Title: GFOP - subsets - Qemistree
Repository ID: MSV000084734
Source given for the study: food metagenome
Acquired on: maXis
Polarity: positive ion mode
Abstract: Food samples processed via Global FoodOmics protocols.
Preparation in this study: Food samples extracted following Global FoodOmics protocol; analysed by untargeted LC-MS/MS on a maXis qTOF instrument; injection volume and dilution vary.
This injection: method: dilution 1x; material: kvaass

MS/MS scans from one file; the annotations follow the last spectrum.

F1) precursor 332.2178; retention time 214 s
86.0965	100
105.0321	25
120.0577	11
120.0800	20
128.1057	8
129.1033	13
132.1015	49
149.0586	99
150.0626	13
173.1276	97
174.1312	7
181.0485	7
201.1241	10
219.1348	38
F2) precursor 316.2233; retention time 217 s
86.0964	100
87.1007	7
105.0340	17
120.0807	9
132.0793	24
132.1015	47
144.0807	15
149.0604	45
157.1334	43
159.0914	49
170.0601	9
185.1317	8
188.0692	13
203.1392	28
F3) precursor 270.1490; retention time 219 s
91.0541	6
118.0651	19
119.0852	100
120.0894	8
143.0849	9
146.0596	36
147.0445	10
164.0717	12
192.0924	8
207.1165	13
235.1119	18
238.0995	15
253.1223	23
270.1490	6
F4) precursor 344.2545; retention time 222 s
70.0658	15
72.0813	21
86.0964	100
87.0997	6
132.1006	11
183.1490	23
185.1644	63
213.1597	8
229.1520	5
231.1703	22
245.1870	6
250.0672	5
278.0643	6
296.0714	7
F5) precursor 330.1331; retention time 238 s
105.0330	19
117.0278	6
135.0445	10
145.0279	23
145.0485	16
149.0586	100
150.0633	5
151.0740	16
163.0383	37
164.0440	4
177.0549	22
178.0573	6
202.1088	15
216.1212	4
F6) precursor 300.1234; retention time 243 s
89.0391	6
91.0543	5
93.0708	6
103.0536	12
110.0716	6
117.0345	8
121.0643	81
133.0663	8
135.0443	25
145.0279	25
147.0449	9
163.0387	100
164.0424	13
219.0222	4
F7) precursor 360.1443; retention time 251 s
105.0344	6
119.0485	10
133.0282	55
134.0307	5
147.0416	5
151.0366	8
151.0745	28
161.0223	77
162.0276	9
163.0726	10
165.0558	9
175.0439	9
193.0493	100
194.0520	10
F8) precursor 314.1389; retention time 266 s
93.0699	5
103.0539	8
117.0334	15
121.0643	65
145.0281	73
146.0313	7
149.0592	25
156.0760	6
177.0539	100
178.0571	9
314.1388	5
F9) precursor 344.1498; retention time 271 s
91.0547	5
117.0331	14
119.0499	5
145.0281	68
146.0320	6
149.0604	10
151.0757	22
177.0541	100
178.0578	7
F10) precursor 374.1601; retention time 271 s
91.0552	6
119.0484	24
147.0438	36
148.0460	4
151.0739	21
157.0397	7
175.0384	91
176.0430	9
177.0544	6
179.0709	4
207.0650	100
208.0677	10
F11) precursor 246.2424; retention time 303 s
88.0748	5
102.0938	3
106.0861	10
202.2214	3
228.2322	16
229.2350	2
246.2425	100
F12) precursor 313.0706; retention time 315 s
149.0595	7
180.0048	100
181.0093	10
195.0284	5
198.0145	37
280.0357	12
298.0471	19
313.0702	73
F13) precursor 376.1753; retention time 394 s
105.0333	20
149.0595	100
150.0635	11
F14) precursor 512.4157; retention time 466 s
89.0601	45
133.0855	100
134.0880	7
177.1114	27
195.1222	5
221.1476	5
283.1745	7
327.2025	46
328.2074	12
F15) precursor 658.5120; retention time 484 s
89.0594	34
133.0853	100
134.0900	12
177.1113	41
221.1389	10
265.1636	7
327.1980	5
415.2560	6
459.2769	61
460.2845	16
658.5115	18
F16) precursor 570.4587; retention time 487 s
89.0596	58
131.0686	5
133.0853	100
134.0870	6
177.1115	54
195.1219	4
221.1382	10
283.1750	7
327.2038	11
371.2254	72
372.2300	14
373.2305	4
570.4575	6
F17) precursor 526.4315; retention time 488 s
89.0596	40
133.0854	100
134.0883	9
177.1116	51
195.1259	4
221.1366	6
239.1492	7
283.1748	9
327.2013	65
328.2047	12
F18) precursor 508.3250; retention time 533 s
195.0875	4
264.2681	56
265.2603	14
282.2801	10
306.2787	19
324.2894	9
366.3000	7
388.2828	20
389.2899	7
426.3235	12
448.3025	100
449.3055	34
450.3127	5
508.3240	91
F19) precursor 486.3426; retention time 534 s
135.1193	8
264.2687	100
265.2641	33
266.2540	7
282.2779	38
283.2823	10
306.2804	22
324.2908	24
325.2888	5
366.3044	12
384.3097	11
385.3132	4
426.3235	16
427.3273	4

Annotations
F1 (332.2178): Ion C15H30N3O5+, likely [M+H]+ of C15H29N3O5; structure open. (p = 0.95).
Annotated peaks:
- m/z 86.0965 C5H12N+
- m/z 105.0321 C5H3N3+•
- m/z 120.0800 C8H10N+
- m/z 128.1057 C7H14NO+
- m/z 132.1015 C6H14NO2+
- m/z 149.0586 C9H9O2+
- m/z 173.1276 C8H17N2O2+
- m/z 181.0485 C9H9O4+
Possible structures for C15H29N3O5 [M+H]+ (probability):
- 0.15 Ser-Leu-Leu, CC(C)CC(NC(=O)C(CC(C)C)NC(=O)C(N)CO)C(=O)O
- 0.05 Ser-Ile-Leu, CCC(C)C(NC(=O)C(N)CO)C(=O)NC(CC(C)C)C(=O)O
- 0.04 Ser-Leu-Ile, CCC(C)C(NC(=O)C(CC(C)C)NC(=O)C(N)CO)C(=O)O
- 0.04 Ser-Ile-Ile, CCC(C)C(NC(=O)C(NC(=O)C(N)CO)C(C)CC)C(=O)O
- 0.72 other
F2 (316.2233): Ion C15H30N3O4+, likely [M+H]+ of C15H29N3O4; structure open.
Annotated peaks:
- m/z 86.0964 C5H12N+
- m/z 105.0340 C7H5O+
- m/z 120.0807 C8H10N+
- m/z 132.1015 C6H14NO2+
- m/z 144.0807 C10H10N+
- m/z 157.1334 C8H17N2O+
- m/z 159.0914 C10H11N2+
- m/z 170.0601 C11H8NO+
- m/z 185.1317 C14H17+
- m/z 203.1392 C9H19N2O3+
Possible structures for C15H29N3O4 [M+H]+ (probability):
- 0.13 Leu-Ala-Leu, CC(C)CC(N)C(=O)NC(C)C(=O)NC(CC(C)C)C(=O)O
- 0.04 Leu-Ala-Ile, CCC(C)C(NC(=O)C(C)NC(=O)C(N)CC(C)C)C(=O)O
- 0.04 Ile-Ala-Leu, CCC(C)C(N)C(=O)NC(C)C(=O)NC(CC(C)C)C(=O)O
- 0.03 Ile-Ala-Ile, CCC(C)C(N)C(=O)NC(C)C(=O)NC(C(=O)O)C(C)CC
- 0.76 other
F3 (270.1490): Ion C17H20NO2+, likely [M+H]+ of C17H19NO2; structure open.
Annotated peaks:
- m/z 91.0541 C7H7+
- m/z 118.0651 C8H8N+
- m/z 119.0852 C9H11+
- m/z 143.0849 C11H11+
- m/z 146.0596 C9H8NO+
- m/z 147.0445 C9H7O2+
- m/z 207.1165 C16H15+ (CH5NO2 lost)
- m/z 235.1119 C17H15O+ (H2O + NH3 lost)
- m/z 253.1223 C17H17O2+ (NH3 lost)
- m/z 270.1490 C17H20NO2+ precursor
F4 (344.2545): Ion C17H34N3O4+, likely [M+H]+ of C17H33N3O4; structure open. (p = 0.90).
Annotated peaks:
- m/z 70.0658 C4H8N+
- m/z 72.0813 C4H10N+
- m/z 86.0964 C5H12N+
- m/z 132.1006 C6H14NO2+
- m/z 183.1490 C10H19N2O+
- m/z 185.1644 C10H21N2O+
- m/z 213.1597 C11H21N2O2+
- m/z 231.1703 C11H23N2O3+
F5 (330.1331): Ion formula C18H20NO5+; adduct and structure open.
Annotated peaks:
- m/z 105.0330 C7H5O+
- m/z 135.0445 C8H7O2+
- m/z 145.0279 C9H5O2+
- m/z 145.0485 C6H9O4+
- m/z 149.0586 C9H9O2+
- m/z 151.0740 C9H11O2+
- m/z 163.0383 C9H7O3+
- m/z 177.0549 C10H9O3+
F6 (300.1234): Level 2: n-trans-caffeoyltyramine | C17H17NO4 | [M+H]+ | O=C(C=Cc1ccc(O)c(O)c1)NCCc1ccc(O)cc1.
Annotated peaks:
- m/z 89.0391 C7H5+
- m/z 91.0543 C7H7+ benzyl/tropylium
- m/z 103.0536 C8H7+
- m/z 121.0643 C8H9O+ (*CCc1ccc(O)cc1)
- m/z 135.0443 C8H7O2+ (*C=Cc1ccc(O)c(O)c1)
- m/z 145.0279 C9H5O2+
- m/z 163.0387 C9H7O3+ caffeoyl acylium
F7 (360.1443): Ion formula C19H22NO6+; adduct and structure open. (p = 1.00).
Annotated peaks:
- m/z 119.0485 C8H7O+
- m/z 133.0282 C8H5O2+
- m/z 151.0745 C9H11O2+
- m/z 161.0223 C9H5O3+
- m/z 193.0493 C10H9O4+
F8 (314.1389): C18H19NO4, seen as [M+H]+. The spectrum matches feruloyltyramine, COc1cc(C=CC(=O)NCCc2ccc(O)cc2)ccc1O (MSI level 2).
Annotated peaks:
- m/z 93.0699 C7H9+
- m/z 103.0539 C8H7+
- m/z 117.0334 C8H5O+
- m/z 121.0643 C8H9O+ (*CCc1ccc(O)cc1)
- m/z 145.0281 C9H5O2+
- m/z 149.0592 C9H9O2+ (*C=Cc1ccc(O)c(OC)c1)
- m/z 177.0539 C10H9O3+ feruloyl acylium
- m/z 314.1388 C18H20NO4+ precursor
F9 (344.1498): Putatively n-feruloyl-3-methoxytyramine (C19H21NO5, [M+H]+): COc1cc(C=CC(O)=NCCc2ccc(O)c(OC)c2)ccc1O.
Annotated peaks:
- m/z 117.0331 C8H5O+
- m/z 145.0281 C9H5O2+
- m/z 151.0757 C9H11O2+
- m/z 177.0541 C10H9O3+
F10 (374.1601): Ion formula C20H24NO6+; adduct and structure open. Class: Cinnamic acids and derivatives. (p = 1.00).
Annotated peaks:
- m/z 119.0484 C8H7O+
- m/z 147.0438 C9H7O2+
- m/z 151.0739 C9H11O2+
- m/z 175.0384 C10H7O3+
- m/z 177.0544 C10H9O3+
- m/z 207.0650 C11H11O4+
F11 (246.2424): Ion formula C14H32NO2+; adduct and structure open.
Annotated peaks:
- m/z 88.0748 C4H10NO+
- m/z 106.0861 C4H12NO2+
- m/z 228.2322 C14H30NO+ (H2O lost)
- m/z 246.2425 C14H32NO2+ precursor
Possible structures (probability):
- 0.43 2-[decyl(2-hydroxyethyl)amino]ethanol, CCCCCCCCCCN(CCO)CCO as [M+H]+
- 0.12 Myristic acid, CCCCCCCCCCCCCC(=O)O as [M+NH4]+
- 0.45 other
F12 (313.0706): Ion C17H13O6+, likely [M+H]+ of C17H12O6; structure open.
Annotated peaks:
- m/z 149.0595 C9H9O2+
- m/z 195.0284 C9H7O5+
- m/z 198.0145 C8H6O6+•
- m/z 298.0471 C16H10O6+•
- m/z 313.0702 C17H13O6+ precursor
Possible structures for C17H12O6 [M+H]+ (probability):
- 0.49 Betavulgarin, COc1c2c(cc3occ(-c4ccccc4O)c(=O)c13)OCO2
- 0.51 other
F13 (376.1753): [M+NH4]+ of C20H22O6: Triethylene glycol dibenzoate, O=C(OCCOCCOCCOC(=O)c1ccccc1)c1ccccc1. Class: Benzene and substituted derivatives. (p = 0.97).
Annotated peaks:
- m/z 105.0333 C7H5O+ benzoyl
- m/z 149.0595 C9H9O2+ (*CCOC(=O)c1ccccc1)
Possible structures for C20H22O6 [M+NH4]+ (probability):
- 0.97 Triethylene glycol dibenzoate, O=C(OCCOCCOCCOC(=O)c1ccccc1)c1ccccc1
- 0.03 other
F14 (512.4157): Ion C26H58NO8+, likely [M+NH4]+ of C26H54O8; structure open. Class: Organooxygen compounds.
Annotated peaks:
- m/z 89.0601 C4H9O2+
- m/z 133.0855 C6H13O3+
- m/z 177.1114 C8H17O4+
- m/z 195.1222 C8H19O5+
- m/z 283.1745 C12H27O7+
Possible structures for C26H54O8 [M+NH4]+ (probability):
- 0.38 Dodecylheptaglycol, CCCCCCCCCCCCOCCOCCOCCOCCOCCOCCOCCO
- 0.04 CCCCCCCCCCC(C)OCCOCCOCCOCCOCCOCCOCCO (in silico)
- 0.04 CCCCCCCC(CCCC)OCCOCCOCCOCCOCCOCCOCCO
- 0.54 other
F15 (658.5120): Ion C33H72NO11+, likely [M+NH4]+ of C33H68O11; structure open. Class: Organooxygen compounds.
Annotated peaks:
- m/z 89.0594 C4H9O2+
- m/z 133.0853 C6H13O3+
- m/z 177.1113 C8H17O4+
- m/z 265.1636 C12H25O6+
- m/z 459.2769 C20H43O11+
- m/z 658.5115 C33H72NO11+ precursor
Possible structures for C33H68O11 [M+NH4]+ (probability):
- 0.13 CCCCCCCCCCCC(C)OCCOCCOCCOCCOCCOCCOCCOCCOCCOCCO
- 0.11 C13-Alcohol-10-ethoxylate, CCCCCCCCCCCCCOCCOCCOCCOCCOCCOCCOCCOCCOCCOCCO
- 0.76 other
F16 (570.4587): Ion C29H64NO9+, likely [M+NH4]+ of C29H60O9; structure open.
Annotated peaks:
- m/z 89.0596 C4H9O2+
- m/z 133.0853 C6H13O3+
- m/z 177.1115 C8H17O4+
- m/z 195.1219 C8H19O5+
- m/z 221.1382 C10H21O5+
- m/z 283.1750 C12H27O7+
- m/z 371.2254 C16H35O9+
- m/z 570.4575 C29H64NO9+ precursor
Possible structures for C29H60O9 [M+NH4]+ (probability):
- 0.26 CCCCCCCCCCCC(C)OCCOCCOCCOCCOCCOCCOCCOCCO
- 0.14 CCCCCCCCCCCCCOCCOCCOCCOCCOCCOCCOCCOCCO
- 0.04 CCCCCCCCCCC(CC)OCCOCCOCCOCCOCCOCCOCCOCCO (in silico)
- 0.03 CCCCCCC(CCCCCC)OCCOCCOCCOCCOCCOCCOCCOCCO (in silico)
- 0.53 other
F17 (526.4315): Ion C27H60NO8+, likely [M+NH4]+ of C27H56O8; structure open. (p = 0.97).
Annotated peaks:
- m/z 239.1492 C10H23O6+
- m/z 283.1748 C12H27O7+
- m/z 327.2013 C14H31O8+
Possible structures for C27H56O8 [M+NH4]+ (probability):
- 0.19 CCCCCCCCCCCCCOCCOCCOCCOCCOCCOCCOCCO
- 0.10 CCCCCCCCCCCC(C)OCCOCCOCCOCCOCCOCCOCCO (in silico)
- 0.71 other
F18 (508.3250): Ion C26H47NNaO7+, likely [M+Na]+ of C26H47NO7; structure open. (p = 0.99).
Annotated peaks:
- m/z 264.2681 C18H34N+
- m/z 306.2787 C20H36NO+
- m/z 324.2894 C20H38NO2+
- m/z 366.3000 C22H40NO3+
- m/z 388.2828 C24H38NO3+
- m/z 389.2899 C21H41O6+
- m/z 448.3025 C24H43NNaO5+ (C2H4O2 lost)
- m/z 508.3240 C26H47NNaO7+ precursor
Possible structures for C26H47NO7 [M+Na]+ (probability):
- 0.33 [(2S,3S,4R)-2-acetamido-3,4-diacetyloxyoctadecyl] acetate, CCCCCCCCCCCCCCC(OC(C)=O)C(OC(C)=O)C(COC(C)=O)NC(C)=O
- 0.07 CC(=O)NC(COC(C)=O)C(OC(C)=O)C(CCCCCCCCCCCC(C)C)OC(C)=O (in silico)
- 0.05 [(2R,3R,6S)-2-acetamido-3,6-diacetyloxyoctadecyl] acetate, CCCCCCCCCCCCC(CCC(OC(C)=O)C(COC(C)=O)NC(C)=O)OC(C)=O
- 0.55 other
F19 (486.3426): Ion C26H48NO7+, likely [M+H]+ of C26H47NO7; structure open. This ion alone may not settle the call. (p = 0.93).
Annotated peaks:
- m/z 264.2687 C18H34N+
- m/z 282.2779 C18H36NO+
- m/z 325.2888 C24H37+
- m/z 384.3097 C22H42NO4+
